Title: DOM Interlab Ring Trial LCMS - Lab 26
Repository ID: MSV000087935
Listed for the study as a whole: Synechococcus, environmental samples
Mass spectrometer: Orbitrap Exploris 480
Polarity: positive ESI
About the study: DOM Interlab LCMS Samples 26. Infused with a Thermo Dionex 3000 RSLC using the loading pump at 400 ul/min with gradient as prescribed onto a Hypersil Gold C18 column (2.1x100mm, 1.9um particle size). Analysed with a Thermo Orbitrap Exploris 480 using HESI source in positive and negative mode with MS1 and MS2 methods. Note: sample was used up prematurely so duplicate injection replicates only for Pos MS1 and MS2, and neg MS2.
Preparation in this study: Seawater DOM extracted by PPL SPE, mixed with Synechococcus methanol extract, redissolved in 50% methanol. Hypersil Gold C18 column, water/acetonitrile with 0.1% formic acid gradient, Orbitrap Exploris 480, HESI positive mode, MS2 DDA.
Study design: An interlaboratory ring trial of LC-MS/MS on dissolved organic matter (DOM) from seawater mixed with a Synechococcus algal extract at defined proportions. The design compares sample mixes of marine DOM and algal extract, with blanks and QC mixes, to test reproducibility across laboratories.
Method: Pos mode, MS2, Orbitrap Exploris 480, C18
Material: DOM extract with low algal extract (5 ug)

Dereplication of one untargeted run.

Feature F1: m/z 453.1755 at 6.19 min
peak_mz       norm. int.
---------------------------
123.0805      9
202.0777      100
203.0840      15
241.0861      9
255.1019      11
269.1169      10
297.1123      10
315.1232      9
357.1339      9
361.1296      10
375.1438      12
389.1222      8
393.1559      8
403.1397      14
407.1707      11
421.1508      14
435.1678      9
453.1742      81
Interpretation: Ion formula C22H29O10+; adduct and structure open.
Annotated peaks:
453.1742: C22H29O10+ (precursor)
407.1707: C21H27O8+ loss of CH2O2
403.1397: C21H23O8+ loss of CH6O2
389.1222: C20H21O8+ loss of C2H8O2
375.1438: C20H23O7+ loss of C2H6O3
357.1339: C20H21O6+ loss of C2H8O4
315.1232: C18H19O5+
269.1169: C17H17O3+
255.1019: C16H15O3+
241.0861: C15H13O3+

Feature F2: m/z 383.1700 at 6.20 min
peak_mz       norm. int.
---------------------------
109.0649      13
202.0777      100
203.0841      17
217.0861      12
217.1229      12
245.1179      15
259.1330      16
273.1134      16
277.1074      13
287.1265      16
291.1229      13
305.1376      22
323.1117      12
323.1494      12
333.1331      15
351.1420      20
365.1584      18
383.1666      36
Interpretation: Likely formula C19H26O8 ([M+H]+, ion C19H27O8+).
Annotated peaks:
383.1666: C19H27O8+ (precursor)
365.1584: C19H25O7+ loss of H2O
333.1331: C18H21O6+ loss of CH6O2
323.1494: C17H23O6+ loss of C2H4O2
323.1117: C16H19O7+ loss of C3H8O
305.1376: C17H21O5+ loss of C2H6O3
291.1229: C16H19O5+ loss of C3H8O3
277.1074: C15H17O5+
259.1330: C16H19O3+
245.1179: C15H17O3+
217.1229: C14H17O2+
217.0861: C13H13O3+
109.0649: C7H9O+

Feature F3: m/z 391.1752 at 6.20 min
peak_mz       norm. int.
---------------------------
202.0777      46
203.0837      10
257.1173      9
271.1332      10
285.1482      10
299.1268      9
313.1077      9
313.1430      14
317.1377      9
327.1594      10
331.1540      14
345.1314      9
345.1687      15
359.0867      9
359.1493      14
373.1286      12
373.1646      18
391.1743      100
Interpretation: Ion formula C21H27O7+; adduct and structure open.
Annotated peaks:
391.1743: C21H27O7+ (precursor)
373.1646: C21H25O6+ loss of H2O
359.1493: C20H23O6+ loss of CH4O
345.1687: C20H25O5+ loss of CH2O2
331.1540: C19H23O5+ loss of C2H4O2
327.1594: C20H23O4+ loss of CH2O2 + H2O
317.1377: C18H21O5+ loss of C3H6O2
313.1430: C19H21O4+ loss of C2H6O3
313.1077: C18H17O5+ loss of C3H10O2
299.1268: C18H19O4+ loss of C3H8O3
285.1482: C18H21O3+
271.1332: C17H19O3+
257.1173: C16H17O3+

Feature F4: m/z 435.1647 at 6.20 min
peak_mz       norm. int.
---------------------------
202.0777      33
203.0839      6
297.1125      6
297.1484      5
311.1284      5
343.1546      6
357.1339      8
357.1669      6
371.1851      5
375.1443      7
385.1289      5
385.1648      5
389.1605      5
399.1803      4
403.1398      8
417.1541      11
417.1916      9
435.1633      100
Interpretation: Best ion formula, uncertain: C22H27O9+.
Annotated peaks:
435.1633: C22H27O9+ (precursor)
417.1541: C22H25O8+ loss of H2O
403.1398: C21H23O8+ loss of CH4O
389.1605: C21H25O7+ loss of CH2O2
385.1289: C21H21O7+ loss of CH6O2
375.1443: C20H23O7+ loss of C2H4O2
357.1339: C20H21O6+ loss of C2H6O3
343.1546: C20H23O5+ loss of C2H4O4
311.1284: C19H19O4+
297.1484: C19H21O3+
297.1125: C18H17O4+

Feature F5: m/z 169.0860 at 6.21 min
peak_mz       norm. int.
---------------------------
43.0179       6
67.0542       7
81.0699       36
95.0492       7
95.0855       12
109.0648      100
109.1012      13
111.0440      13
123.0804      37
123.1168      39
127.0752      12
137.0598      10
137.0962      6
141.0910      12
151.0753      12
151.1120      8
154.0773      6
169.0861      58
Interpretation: Ion formula C9H13O3+; adduct and structure open.
Annotated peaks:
169.0861: C9H13O3+ (precursor)
151.0753: C9H11O2+ loss of H2O
141.0910: C8H13O2+ loss of CO
137.0598: C8H9O2+ loss of CH4O
127.0752: C7H11O2+ loss of C2H2O
111.0440: C6H7O2+ loss of C3H6O
109.0648: C7H9O+ loss of C2H4O2
95.0855: C7H11+ loss of C2H2O3
95.0492: C6H7O+ loss of C3H6O2
81.0699: C6H9+ loss of C3H4O3
67.0542: C5H7+
43.0179: C2H3O+
